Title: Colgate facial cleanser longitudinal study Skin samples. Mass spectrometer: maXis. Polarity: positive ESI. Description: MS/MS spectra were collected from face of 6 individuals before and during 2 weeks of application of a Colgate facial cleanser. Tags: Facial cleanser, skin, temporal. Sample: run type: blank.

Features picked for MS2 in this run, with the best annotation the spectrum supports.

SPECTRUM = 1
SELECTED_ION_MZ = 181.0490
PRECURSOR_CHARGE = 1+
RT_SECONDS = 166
(97.024,45)
(110.032,34)
(123.003,49)
(153.055,327) "C8H9O3+ loss of CO"
(159.963,52)
(171.068,65)
(177.979,34)
(181.049,999) "precursor"
//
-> Composition C9H9O4+; not identified further. Confidence 0.99.
Ranked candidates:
  Syringic acid, COc1cc(C(=O)O)cc(OC)c1O as [M+H-H2O]+ 0.29
  6-hydroxy-4-methoxy-3H-1-benzofuran-2-one, COc1cc(O)cc2c1CC(=O)O2 as [M+H]+ 0.03
  3,4-dimethoxy-7-oxabicyclo[4.2.0]octa-1,3,5-trien-8-one, COc1cc2c(cc1OC)C(=O)O2 as [M+H]+ 0.03
  none of these 0.65

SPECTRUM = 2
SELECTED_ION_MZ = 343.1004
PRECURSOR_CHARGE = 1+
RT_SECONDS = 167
(97.028,50) "C5H5O2+"
(136.086,47)
(155.080,47)
(157.082,42)
(161.061,44)
(163.074,262) "C10H11O2+"
(181.049,999) "C9H9O4+"
(182.053,100)
(183.064,44) "C9H11O4+"
(199.060,62) "C9H11O5+"
(207.102,60) "C12H15O3+"
(237.145,42)
(243.154,62)
(325.093,257) "C15H17O8+ loss of H2O"
(326.101,71)
(341.188,76)
(341.265,65)
(343.101,235) "precursor"
//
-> Composition C15H19O9+; not identified further. Confidence 0.99.

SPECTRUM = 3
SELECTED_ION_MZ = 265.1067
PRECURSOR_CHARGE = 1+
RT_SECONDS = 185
(135.116,30)
(160.055,30)
(173.059,372) "C11H9O2+ loss of C3H8O3"
(190.062,204)
(204.083,29)
(205.086,999) "C12H13O3+ loss of C2H4O2"
(206.092,180)
(217.086,198) "C13H13O3+ loss of CH4O2"
(218.093,94)
(219.102,35)
(223.093,35)
(235.095,111) "C13H15O4+ loss of CH2O"
(236.105,32)
(241.108,32)
(249.116,64)
(249.149,34)
(263.125,60)
(265.106,125) "precursor"
//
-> Composition C14H17O5+; not identified further. Confidence 1.00.

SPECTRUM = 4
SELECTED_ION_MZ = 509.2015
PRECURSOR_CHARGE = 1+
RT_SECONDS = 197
(181.050,999) "C9H9O4+"
(182.056,55)
(199.061,87) "C9H11O5+"
(301.088,24)
(311.188,21)
(325.093,127) "C15H17O8+"
(343.107,117)
(344.100,45)
(451.192,21)
//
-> Likely formula C25H32O11 ([M+H]+, ion C25H33O11+). Likely class: Tannins. Confidence 0.96.

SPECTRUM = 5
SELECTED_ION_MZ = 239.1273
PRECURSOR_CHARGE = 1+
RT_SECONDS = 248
(83.086,80) "C6H11+"
(105.033,378) "C7H5O+"
(117.092,216)
(123.039,93)
(127.146,86)
(163.076,999) "C10H11O2+ loss of C3H8O2"
(164.079,201)
(177.127,63) "C12H17O+ loss of CH2O3"
(221.184,72)
(239.125,107) "precursor"
//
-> Likely formula C13H18O4 ([M+H]+, ion C13H19O4+). Likely class: Benzene and substituted derivatives. Confidence 0.97.
Ranked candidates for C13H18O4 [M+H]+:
  1-(2-hydroxypropoxy)propan-2-yl benzoate, CC(O)COCC(C)OC(=O)c1ccccc1 0.30
  3-(3-hydroxypropoxy)propyl benzoate, O=C(OCCCOCCCO)c1ccccc1 0.12
  2-(2-hydroxypropoxy)propyl benzoate, CC(O)COC(C)COC(=O)c1ccccc1 0.06
  1-(1-hydroxypropan-2-yloxy)propan-2-yl benzoate, CC(CO)OCC(C)OC(=O)c1ccccc1 0.06
  2-(1-hydroxypropan-2-yloxy)propyl benzoate, CC(CO)OC(C)COC(=O)c1ccccc1 0.03
  none of these 0.43

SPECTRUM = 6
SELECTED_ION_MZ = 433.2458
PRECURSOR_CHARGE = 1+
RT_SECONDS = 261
(93.062,33)
(97.100,40)
(125.095,103) "C8H13O+"
(163.115,36)
(171.100,150) "C9H15O3+"
(189.110,138)
(227.126,655) "C12H19O4+"
(228.129,68)
(229.130,92)
(243.142,36)
(245.139,524) "C12H21O5+"
(246.143,69)
(397.219,229) "C21H33O7+ loss of 2 H2O"
(398.222,114)
(415.231,999) "C21H35O8+ loss of H2O"
(416.238,181)
(417.257,76)
(431.230,57)
//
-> Ion formula probably C21H37O9+.

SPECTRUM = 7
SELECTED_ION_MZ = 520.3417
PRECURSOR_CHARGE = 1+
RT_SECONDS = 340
(104.107,254) "C5H14NO+"
(105.108,49)
(147.082,26)
(173.095,23)
(184.073,706) "C5H15NO4P+"
(185.070,59)
(186.078,41)
(207.130,22)
(219.169,22)
(242.099,25)
(251.118,30)
(258.107,49)
(293.172,32)
(401.248,28)
(502.319,22)
(517.313,53)
(518.307,50)
(520.338,999) "precursor"
//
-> LPC 18:2, C26H50NO7P, [M+H]+; lysophosphatidylcholine by its class-specific fragments. The chain is known only by its carbons and double bonds.

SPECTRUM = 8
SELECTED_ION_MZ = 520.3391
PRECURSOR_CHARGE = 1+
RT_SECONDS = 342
(104.108,82) "C5H14NO+"
(175.143,34)
(184.074,539)
(231.173,33) "C16H23O+"
(249.150,44)
(291.156,33)
(292.161,35)
(309.172,61)
(358.141,35)
(380.228,33)
(483.337,64)
(505.346,38)
(517.306,125)
(517.370,65)
(517.402,94)
(518.325,51)
(518.384,51)
(520.339,999) "precursor"
//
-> lysophosphatidylcholine; LPC 18:2; C26H50NO7P; [M+H]+. Double-bond position and branching are not determined.

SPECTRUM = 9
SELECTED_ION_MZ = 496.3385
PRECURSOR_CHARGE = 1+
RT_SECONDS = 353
(104.107,387) "C5H14NO+"
(109.066,66) "C7H9O+"
(133.101,41) "C10H13+"
(147.115,40)
(183.139,52)
(184.074,462)
(185.077,46)
(209.120,46)
(247.087,39)
(258.108,57) "C8H21NO6P+"
(299.205,50)
(313.266,60)
(323.151,40)
(335.218,41)
(352.266,60)
(421.264,52)
(493.311,59)
(496.339,999) "precursor"
//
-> Lipid: LPC 16:0 (C24H50NO7P, [M+H]+).

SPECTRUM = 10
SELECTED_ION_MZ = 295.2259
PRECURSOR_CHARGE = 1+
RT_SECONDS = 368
(99.079,51)
(129.083,36)
(146.972,41)
(151.110,90)
(153.125,37)
(161.133,118) "C12H17+"
(177.125,35)
(179.141,81)
(190.116,39)
(203.143,56)
(207.139,48) "C13H19O2+ loss of C5H12O"
(222.150,37)
(231.208,49)
(241.195,55) "C18H25+ loss of 3 H2O"
(259.200,41)
(277.215,999) "C18H29O2+ loss of H2O"
(278.216,133)
(295.228,169) "precursor"
//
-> Likely formula C18H30O3 ([M+H]+, ion C18H31O3+). Confidence 0.94.

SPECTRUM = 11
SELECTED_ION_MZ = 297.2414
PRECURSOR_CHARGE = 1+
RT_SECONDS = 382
(114.089,95)
(127.109,107)
(139.151,83)
(151.109,228)
(161.139,73)
(167.142,133) "C11H19O+"
(169.117,150)
(171.139,79)
(183.137,111) "C11H19O2+"
(189.109,83)
(195.138,87) "C12H19O2+"
(197.157,87)
(201.157,75)
(243.213,140)
(257.257,155)
(277.219,208)
(279.231,999) "C18H31O2+ loss of H2O"
(280.230,209)
//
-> Composition C18H33O3+; not identified further. Confidence 0.98.

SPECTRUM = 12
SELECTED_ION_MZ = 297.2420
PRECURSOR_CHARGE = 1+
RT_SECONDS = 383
(99.085,79)
(109.100,75) "C8H13+"
(123.113,137)
(148.126,63)
(165.132,76)
(169.121,238)
(181.159,58) "C12H21O+"
(223.171,69)
(231.208,67) "C17H27+ loss of CH6O3"
(243.216,73)
(257.243,262)
(275.244,69)
(277.207,101)
(278.219,69)
(279.231,999) "C18H31O2+ loss of H2O"
(280.231,211)
(281.196,91)
(297.238,453) "precursor"
//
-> Composition C18H33O3+; not identified further. Confidence 1.00.

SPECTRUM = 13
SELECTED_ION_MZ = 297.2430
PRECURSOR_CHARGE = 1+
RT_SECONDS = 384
(95.084,155) "C7H11+"
(109.104,75)
(123.120,107)
(149.140,88)
(163.146,76)
(169.122,177) "C10H17O2+"
(169.161,161)
(183.139,518) "C11H19O2+"
(243.213,108)
(251.240,256)
(252.230,85)
(253.251,105) "C17H33O+ loss of CO2"
(261.229,111)
(277.210,88)
(278.227,146)
(279.230,999) "C18H31O2+ loss of H2O"
(280.240,139)
(297.244,721) "precursor"
//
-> Composition C18H33O3+; not identified further. Confidence 0.95.

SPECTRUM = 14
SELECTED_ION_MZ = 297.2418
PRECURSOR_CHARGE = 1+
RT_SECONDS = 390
(81.069,470) "C6H9+"
(95.087,195) "C7H11+"
(109.100,189) "C8H13+"
(111.113,202)
(121.097,268)
(149.131,261) "C11H17+"
(163.146,189)
(165.162,309)
(167.103,170)
(233.225,690) "C17H29+ loss of CH2O2 + H2O"
(239.195,161)
(243.212,183) "C18H27+ loss of 3 H2O"
(249.217,274)
(251.203,189)
(261.222,205) "C18H29O+ loss of 2 H2O"
(279.232,999) "C18H31O2+ loss of H2O"
(280.231,274)
(281.232,202)
//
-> Composition C18H33O3+; not identified further. Confidence 1.00.

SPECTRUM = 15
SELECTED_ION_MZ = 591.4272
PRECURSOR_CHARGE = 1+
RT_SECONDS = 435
(317.169,23)
(411.361,999) "C29H47O+"
(412.365,277)
(413.373,32)
(429.372,116) "C29H49O2+"
(430.371,30)
(589.447,47)
(591.419,120) "precursor"
//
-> Likely formula C35H58O7 ([M+H]+, ion C35H59O7+). Confidence 0.94.
Ranked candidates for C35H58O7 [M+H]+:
  CCC(CCC(C)C1CCC2C3C(=O)C=C4CC(OC5OC(CO)C(O)C(O)C5O)CCC4(C)C3CCC12C)C(C)C 0.47
  none of these 0.53

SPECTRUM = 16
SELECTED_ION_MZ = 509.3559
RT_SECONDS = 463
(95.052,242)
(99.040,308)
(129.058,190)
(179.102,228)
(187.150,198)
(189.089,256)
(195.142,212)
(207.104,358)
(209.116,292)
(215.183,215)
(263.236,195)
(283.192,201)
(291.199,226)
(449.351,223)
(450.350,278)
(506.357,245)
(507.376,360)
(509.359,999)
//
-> No confident match or formula.

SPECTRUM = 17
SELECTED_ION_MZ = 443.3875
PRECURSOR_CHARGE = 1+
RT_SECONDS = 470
(95.084,216) "C7H11+"
(97.102,147) "C7H13+"
(127.113,211) "C8H15O+"
(135.126,163)
(139.076,130) "C8H11O2+"
(147.118,158)
(159.081,139) "C11H11O+"
(171.097,121)
(191.179,379) "C14H23+"
(203.177,345)
(217.199,315)
(252.171,125)
(307.240,126)
(409.354,168)
(425.380,999) "C30H49O+ loss of H2O"
(427.353,275) "C29H47O2+ loss of CH4"
(441.379,225)
(443.385,308)
//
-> Composition C30H51O2+; not identified further. Confidence 0.97.

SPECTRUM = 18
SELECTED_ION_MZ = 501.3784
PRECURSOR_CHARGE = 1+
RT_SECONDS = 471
(93.075,84)
(95.083,69)
(125.095,125) "C8H13O+"
(139.078,73)
(171.102,123) "C9H15O3+"
(189.115,211)
(189.165,102)
(227.129,999) "C12H19O4+"
(229.145,105)
(235.155,69) "C11H23O5+"
(245.141,367)
(246.139,115)
(313.272,223) "C19H37O3+"
(319.118,76)
(483.369,558) "C28H51O6+ loss of H2O"
(484.372,165)
(498.414,88)
(499.377,134)
//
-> Composition C28H53O7+; not identified further. This ion alone may not settle the call. Confidence 0.93.

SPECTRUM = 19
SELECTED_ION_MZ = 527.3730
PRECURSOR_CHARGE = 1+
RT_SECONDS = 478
(95.084,125)
(109.100,154) "C8H13+"
(151.111,257) "C10H15O+"
(175.147,216) "C13H19+"
(187.150,355)
(199.147,111) "C15H19+"
(201.163,193) "C15H21+"
(219.176,136) "C15H23O+"
(235.169,169) "C15H23O2+"
(269.226,173) "C20H29+"
(329.248,140) "C22H33O2+"
(357.237,168)
(389.314,118)
(407.329,299) "C29H43O+"
(449.341,674) "C31H45O2+ loss of C2H6O3"
(467.350,999) "C31H47O3+ loss of C2H4O2"
(468.353,300)
(527.366,101) "precursor"
//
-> Composition C33H51O5+; not identified further. Confidence 0.99.
Ranked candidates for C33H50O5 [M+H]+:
  COC(=O)C12CCC3(C)C(=CCC4C5(C)CCC(=O)C(C)(C)C5CCC43C)C1CC(C)(C)C(OC(C)=O)C2 0.06
  COC(=O)C12CCC(C)=C(C=CC34OC3(C)CCC3C(C)(C)C(OC(C)=O)CCC34C)C1CC(C)(C)CC2 0.05
  none of these 0.89

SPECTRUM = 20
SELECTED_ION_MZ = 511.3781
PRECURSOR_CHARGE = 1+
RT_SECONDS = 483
(109.100,213) "C8H13+"
(173.134,183)
(175.146,220)
(187.150,215)
(189.164,236) "C14H21+"
(191.178,262) "C14H23+"
(201.164,495) "C15H21+"
(203.179,999) "C15H23+"
(217.190,143)
(235.167,278)
(261.186,211) "C17H25O2+"
(263.196,156)
(391.333,326) "C29H43+"
(451.360,612) "C31H47O2+ loss of C2H4O2"
(452.358,195)
(454.371,180)
(509.377,198)
(511.377,483) "precursor"
//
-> Composition C33H51O4+; not identified further. Likely class: Prenol lipids. Confidence 0.96.

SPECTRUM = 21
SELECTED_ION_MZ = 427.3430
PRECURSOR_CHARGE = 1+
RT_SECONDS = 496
(95.084,59) "C7H11+"
(97.065,373) "C6H9O+"
(97.100,66) "C7H13+"
(109.103,98)
(123.118,68)
(125.059,768) "C7H9O2+"
(126.063,122)
(143.070,999) "C7H11O3+"
(144.073,120)
(205.196,57) "C15H25+"
(267.268,342) "C18H35O+"
(268.268,57)
(329.282,61) "C23H37O+ loss of C2H10O4"
(409.331,226) "C25H45O4+ loss of H2O"
(410.349,73)
(425.284,69)
(425.362,98)
(427.341,405) "precursor"
//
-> Likely formula C25H46O5 ([M+H]+, ion C25H47O5+). Confidence 0.84.

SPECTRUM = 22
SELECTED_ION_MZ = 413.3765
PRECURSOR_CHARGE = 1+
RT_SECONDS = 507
(93.070,62) "C7H9+"
(105.072,41)
(158.110,67)
(159.116,90) "C12H15+"
(177.125,99)
(187.150,43)
(205.156,42)
(213.157,87)
(241.195,53) "C18H25+"
(255.210,69) "C19H27+"
(273.222,48) "C19H29O+"
(297.261,51)
(301.140,43)
(315.276,42)
(395.366,468) "C29H47+ loss of H2O"
(396.366,101)
(411.362,88)
(413.377,999) "precursor"
//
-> Composition C29H49O+; not identified further. Likely class: Steroids and steroid derivatives. Confidence 0.99.
Ranked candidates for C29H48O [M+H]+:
  24-Methylenelophenol, C=C(CCC(C)C1CCC2C3=CCC4C(C)C(O)CCC4(C)C3CCC21C)C(C)C 0.14
  none of these 0.86

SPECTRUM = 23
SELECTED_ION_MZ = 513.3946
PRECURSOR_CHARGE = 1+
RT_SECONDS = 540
(189.163,310) "C14H21+"
(190.172,76)
(191.178,550) "C14H23+"
(192.185,94)
(202.166,60)
(203.180,445) "C15H23+"
(204.180,106)
(218.198,61)
(229.191,64)
(231.214,91)
(247.175,61)
(249.182,73)
(263.199,340) "C17H27O2+"
(264.204,102)
(265.215,61) "C17H29O2+"
(393.353,113) "C29H45+"
(453.373,368) "C31H49O2+ loss of C2H4O2"
(513.397,999) "precursor"
//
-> Composition C33H53O4+; not identified further. Likely class: Prenol lipids. Confidence 1.00.
